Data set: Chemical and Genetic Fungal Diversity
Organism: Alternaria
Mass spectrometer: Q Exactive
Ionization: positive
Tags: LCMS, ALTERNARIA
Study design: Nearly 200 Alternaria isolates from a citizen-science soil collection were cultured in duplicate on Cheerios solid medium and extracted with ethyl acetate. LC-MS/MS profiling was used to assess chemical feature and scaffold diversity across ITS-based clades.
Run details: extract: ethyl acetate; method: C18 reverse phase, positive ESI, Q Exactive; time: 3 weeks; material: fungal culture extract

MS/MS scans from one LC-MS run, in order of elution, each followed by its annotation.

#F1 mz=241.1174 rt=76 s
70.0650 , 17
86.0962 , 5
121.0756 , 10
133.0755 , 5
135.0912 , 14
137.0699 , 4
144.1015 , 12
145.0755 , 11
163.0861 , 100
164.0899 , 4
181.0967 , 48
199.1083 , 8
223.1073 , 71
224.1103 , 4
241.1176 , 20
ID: C11H17N2O4+; most likely C11H16N2O4 as [M+H]+. No structure assigned. Estimated probability 0.94.

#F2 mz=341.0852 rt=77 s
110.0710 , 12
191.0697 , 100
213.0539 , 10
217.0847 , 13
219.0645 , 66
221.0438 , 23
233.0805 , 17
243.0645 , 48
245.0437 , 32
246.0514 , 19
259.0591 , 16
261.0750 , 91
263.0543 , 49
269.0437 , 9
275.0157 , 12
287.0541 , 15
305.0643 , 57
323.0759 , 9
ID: Ion formula C15H17O9+; adduct and structure open. Estimated probability 0.97.

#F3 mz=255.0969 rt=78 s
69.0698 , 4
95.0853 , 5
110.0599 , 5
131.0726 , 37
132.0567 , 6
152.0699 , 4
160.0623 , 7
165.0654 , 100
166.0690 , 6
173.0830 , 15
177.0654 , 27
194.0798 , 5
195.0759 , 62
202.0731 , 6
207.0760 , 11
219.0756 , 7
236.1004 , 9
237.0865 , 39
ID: Ion formula C11H15N2O5+; adduct and structure open. Class: Benzene and substituted derivatives. Estimated probability 1.00.

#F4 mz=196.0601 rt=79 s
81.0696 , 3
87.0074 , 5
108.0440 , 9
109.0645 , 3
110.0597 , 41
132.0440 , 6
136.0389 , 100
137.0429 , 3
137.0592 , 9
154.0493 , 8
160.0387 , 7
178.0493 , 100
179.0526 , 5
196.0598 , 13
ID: Ion formula C9H10NO4+; adduct and structure open. Estimated probability 1.00.

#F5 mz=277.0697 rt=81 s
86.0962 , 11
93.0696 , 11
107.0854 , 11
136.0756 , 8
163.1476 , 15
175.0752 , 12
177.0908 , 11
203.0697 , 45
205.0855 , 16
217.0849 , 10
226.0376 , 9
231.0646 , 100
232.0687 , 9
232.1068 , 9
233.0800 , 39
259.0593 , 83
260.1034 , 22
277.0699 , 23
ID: Formula C14H12O6 ([M+H]+), rings plus double bonds: 9. No structure assigned.

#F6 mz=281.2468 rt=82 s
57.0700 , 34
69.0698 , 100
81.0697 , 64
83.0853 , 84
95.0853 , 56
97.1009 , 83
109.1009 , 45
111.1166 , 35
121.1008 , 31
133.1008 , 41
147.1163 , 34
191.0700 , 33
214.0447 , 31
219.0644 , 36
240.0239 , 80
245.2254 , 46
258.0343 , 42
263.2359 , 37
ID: Ion formula C18H33O2+; adduct and structure open. Class: Fatty Acyls. Estimated probability 1.00.

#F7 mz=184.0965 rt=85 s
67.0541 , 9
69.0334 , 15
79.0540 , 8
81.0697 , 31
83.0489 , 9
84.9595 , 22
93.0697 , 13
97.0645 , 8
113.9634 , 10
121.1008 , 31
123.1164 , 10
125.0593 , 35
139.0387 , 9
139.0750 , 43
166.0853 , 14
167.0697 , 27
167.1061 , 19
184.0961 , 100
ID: C9H14NO3+; most likely C9H13NO3 as [M+H]+. No structure assigned. Estimated probability 0.90.
Ranked candidates for C9H13NO3 [M+H]+: 3-Aipta, CC(=O)C1=C(O)C(C(C)C)NC1=O (19%); something else (81%)

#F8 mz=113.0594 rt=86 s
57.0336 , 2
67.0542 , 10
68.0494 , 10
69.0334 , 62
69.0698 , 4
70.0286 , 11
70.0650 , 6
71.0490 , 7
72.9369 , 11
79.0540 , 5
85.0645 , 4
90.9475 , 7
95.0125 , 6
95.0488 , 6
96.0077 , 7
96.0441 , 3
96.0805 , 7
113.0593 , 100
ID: Ion formula C6H9O2+; adduct and structure open. Estimated probability 1.00.
Ranked candidates for C6H10O3 [M+H-H2O]+: (Hydroxyethyl)methacrylate, C=C(C)C(=O)OCCO (14%); something else (86%)

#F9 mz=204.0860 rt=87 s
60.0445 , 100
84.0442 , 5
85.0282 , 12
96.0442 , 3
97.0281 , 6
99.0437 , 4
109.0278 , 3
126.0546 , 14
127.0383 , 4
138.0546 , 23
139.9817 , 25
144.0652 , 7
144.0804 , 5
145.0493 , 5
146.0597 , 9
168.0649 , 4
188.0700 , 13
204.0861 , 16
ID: Ion formula probably C8H14NO5+. Estimated probability 0.77.

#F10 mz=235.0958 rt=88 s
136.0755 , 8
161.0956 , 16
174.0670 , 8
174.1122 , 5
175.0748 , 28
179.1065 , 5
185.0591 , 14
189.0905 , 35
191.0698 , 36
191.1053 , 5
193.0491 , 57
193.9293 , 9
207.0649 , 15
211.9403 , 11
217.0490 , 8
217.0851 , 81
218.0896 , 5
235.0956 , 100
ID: Ion formula C13H15O4+; adduct and structure open. Estimated probability 1.00.

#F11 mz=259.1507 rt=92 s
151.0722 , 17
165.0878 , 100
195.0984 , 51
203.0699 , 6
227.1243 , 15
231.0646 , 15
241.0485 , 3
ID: C9H19N6O3+; most likely C9H18N6O3 as [M+H]+. No structure assigned. Class: Triazines. Estimated probability 0.96.
Ranked candidates for C9H18N6O3 [M+H]+: COCNc1nc(NCOC)nc(NCOC)n1 (45%); COCNc1nc(N)nc(N(COC)COC)n1 (24%); something else (31%)

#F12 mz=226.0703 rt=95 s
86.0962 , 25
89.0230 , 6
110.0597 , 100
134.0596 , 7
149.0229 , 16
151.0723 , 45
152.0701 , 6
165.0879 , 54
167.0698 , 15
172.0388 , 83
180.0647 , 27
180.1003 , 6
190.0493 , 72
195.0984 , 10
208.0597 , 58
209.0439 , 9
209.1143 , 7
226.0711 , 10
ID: C10H12NO5+; most likely C10H11NO5 as [M+H]+. No structure assigned. Estimated probability 0.98.
Ranked candidates for C10H11NO5 [M+H]+: O=C(O)CC(O)C(=O)Nc1ccccc1O (in silico) (7%); O=C(CC(O)C(=O)O)Nc1ccccc1O (in silico) (3%); something else (90%)

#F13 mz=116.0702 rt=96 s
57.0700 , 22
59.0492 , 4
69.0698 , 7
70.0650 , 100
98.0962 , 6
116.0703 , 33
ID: Ion formula C5H10NO2+; adduct and structure open. Class: Carboxylic acids and derivatives. May be an in-source fragment. Estimated probability 1.00.

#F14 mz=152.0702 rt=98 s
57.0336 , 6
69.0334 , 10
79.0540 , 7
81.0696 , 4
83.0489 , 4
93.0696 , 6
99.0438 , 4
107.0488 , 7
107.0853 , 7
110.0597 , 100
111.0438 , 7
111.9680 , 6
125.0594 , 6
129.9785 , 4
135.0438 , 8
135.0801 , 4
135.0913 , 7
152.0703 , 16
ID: Ion formula C8H10NO2+; adduct and structure open. Estimated probability 1.00.

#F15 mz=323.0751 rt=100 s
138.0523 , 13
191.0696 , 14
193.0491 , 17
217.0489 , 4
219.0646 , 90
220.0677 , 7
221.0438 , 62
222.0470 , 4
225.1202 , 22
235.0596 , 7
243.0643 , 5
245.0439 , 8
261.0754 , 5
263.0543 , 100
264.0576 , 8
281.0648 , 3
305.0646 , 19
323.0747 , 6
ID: C15H15O8+; most likely C15H14O8 as [M+H]+. No structure assigned. Estimated probability 0.97.
Ranked candidates for C15H14O8 [M+H]+: COc1cc(O)c(C(=O)O)c(C2=CC(=O)OC2(C)CC(=O)O)c1 (16%); COc1cc(O)c2c(c1)C1(CC(=O)OC1(C)CC(=O)O)OC2=O (4%); COc1cc(O)c2c(c1)C1(CC(=O)O)OC(=O)CC1(C)OC2=O (4%); something else (76%)

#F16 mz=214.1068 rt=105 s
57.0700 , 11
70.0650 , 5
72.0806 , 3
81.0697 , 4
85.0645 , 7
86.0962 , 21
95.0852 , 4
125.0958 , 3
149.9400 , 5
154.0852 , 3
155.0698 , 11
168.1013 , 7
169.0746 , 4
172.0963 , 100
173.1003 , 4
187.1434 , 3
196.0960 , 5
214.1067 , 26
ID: C10H16NO4+; most likely C10H15NO4 as [M+H]+. No structure assigned. Estimated probability 0.77.

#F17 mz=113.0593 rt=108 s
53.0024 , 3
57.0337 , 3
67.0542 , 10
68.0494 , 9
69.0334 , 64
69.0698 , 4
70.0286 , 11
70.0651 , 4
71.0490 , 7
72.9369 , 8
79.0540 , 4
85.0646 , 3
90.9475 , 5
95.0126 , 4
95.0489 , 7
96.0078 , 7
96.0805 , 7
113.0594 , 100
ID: Ion formula C6H9O2+; adduct and structure open. Estimated probability 1.00.
Ranked candidates for C6H10O3 [M+H-H2O]+: (Hydroxyethyl)methacrylate, C=C(C)C(=O)OCCO (14%); something else (86%)

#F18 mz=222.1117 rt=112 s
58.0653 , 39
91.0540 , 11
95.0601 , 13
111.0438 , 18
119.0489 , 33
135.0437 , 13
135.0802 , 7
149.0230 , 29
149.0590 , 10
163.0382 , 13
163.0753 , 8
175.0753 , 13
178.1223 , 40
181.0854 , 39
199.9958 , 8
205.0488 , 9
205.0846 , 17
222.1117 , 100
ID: Ion formula C12H16NO3+; adduct and structure open. Estimated probability 1.00.

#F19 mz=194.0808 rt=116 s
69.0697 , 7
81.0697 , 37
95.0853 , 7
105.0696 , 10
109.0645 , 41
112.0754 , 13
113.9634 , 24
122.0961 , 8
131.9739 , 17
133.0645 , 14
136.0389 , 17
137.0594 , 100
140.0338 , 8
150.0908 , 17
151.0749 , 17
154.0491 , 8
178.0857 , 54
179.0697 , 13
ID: Ion formula C10H12NO3+; adduct and structure open. Estimated probability 0.96.

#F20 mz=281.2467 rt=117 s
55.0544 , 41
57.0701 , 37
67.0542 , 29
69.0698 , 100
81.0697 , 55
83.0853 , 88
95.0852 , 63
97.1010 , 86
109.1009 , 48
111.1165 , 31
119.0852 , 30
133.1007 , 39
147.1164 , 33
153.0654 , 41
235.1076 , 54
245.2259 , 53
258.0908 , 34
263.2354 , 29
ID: Ion formula C18H33O2+; adduct and structure open. Class: Fatty Acyls. Estimated probability 1.00.

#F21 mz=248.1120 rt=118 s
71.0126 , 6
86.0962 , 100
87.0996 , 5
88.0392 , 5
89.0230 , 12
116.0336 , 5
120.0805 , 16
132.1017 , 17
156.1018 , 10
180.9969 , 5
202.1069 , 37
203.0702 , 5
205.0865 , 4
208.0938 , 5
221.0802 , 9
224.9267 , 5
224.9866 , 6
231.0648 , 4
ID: C10H18NO6+; most likely C10H17NO6 as [M+H]+. No structure assigned. Class: Carboxylic acids and derivatives. Estimated probability 0.98.

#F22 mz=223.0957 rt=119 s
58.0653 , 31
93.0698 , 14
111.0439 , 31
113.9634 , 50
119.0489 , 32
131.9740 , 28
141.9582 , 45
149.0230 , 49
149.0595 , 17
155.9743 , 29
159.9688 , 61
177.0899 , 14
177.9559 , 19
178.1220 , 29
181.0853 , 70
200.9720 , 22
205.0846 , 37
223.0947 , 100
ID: C12H15O4+; most likely C12H14O4 as [M+H]+. No structure assigned. Estimated probability 0.98.

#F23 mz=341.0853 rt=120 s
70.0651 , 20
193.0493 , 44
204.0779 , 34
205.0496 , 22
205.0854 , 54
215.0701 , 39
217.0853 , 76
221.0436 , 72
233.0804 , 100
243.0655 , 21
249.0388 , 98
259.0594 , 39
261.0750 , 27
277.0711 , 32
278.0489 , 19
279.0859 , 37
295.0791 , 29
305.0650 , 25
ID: C15H17O9+ fits the precursor and fragments; [M+H]+ of C15H16O9. Structure not assigned.

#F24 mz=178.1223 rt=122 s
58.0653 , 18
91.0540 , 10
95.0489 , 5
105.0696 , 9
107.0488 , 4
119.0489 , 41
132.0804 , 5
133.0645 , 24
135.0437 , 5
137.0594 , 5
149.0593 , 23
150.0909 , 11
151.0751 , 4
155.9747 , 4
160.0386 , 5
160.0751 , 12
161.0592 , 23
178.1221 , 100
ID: Ion formula C11H16NO+; adduct and structure open. Estimated probability 0.96.
Ranked candidates for C11H16NO [M]+: (2-formylphenyl)methyl-trimethylazanium, C[N+](C)(C)Cc1ccccc1C=O (25%); trimethyl(phenacyl)azanium, C[N+](C)(C)CC(=O)c1ccccc1 (4%); (3-formylphenyl)methyl-trimethylazanium, C[N+](C)(C)Cc1cccc(C=O)c1 (3%); something else (68%)

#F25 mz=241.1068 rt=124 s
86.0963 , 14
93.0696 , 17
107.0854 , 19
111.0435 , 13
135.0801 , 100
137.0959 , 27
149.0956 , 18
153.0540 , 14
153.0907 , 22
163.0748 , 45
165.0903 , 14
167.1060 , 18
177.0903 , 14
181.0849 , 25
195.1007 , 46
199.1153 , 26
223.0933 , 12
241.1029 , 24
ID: Formula only (level 4): ion C12H17O5+; adduct uncertain.

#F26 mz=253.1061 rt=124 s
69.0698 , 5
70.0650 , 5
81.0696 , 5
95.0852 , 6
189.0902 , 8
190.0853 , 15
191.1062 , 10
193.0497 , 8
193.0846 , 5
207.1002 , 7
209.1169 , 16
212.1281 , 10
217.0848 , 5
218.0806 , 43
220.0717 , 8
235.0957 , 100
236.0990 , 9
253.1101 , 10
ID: C13H17O5+; most likely C13H16O5 as [M+H]+. No structure assigned. Estimated probability 0.94.

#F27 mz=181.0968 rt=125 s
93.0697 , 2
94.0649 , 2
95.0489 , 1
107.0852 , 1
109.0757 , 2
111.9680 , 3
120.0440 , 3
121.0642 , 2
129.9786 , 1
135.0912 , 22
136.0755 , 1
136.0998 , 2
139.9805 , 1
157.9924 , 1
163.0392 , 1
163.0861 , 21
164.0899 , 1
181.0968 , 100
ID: Ion formula C9H13N2O2+; adduct and structure open. May be an in-source fragment. Estimated probability 0.99.

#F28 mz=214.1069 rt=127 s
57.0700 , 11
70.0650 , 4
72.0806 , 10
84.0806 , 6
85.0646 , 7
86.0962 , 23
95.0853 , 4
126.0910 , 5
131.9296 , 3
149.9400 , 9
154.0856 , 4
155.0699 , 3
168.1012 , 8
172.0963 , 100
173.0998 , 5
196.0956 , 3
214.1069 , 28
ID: Ion formula C10H16NO4+; adduct and structure open. Estimated probability 1.00.

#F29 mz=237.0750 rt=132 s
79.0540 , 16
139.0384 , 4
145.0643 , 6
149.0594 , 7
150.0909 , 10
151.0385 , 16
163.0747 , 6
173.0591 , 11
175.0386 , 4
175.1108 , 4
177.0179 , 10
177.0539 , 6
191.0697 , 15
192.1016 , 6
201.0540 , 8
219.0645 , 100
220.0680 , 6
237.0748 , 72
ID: Ion formula C12H13O5+; adduct and structure open. Estimated probability 1.00.
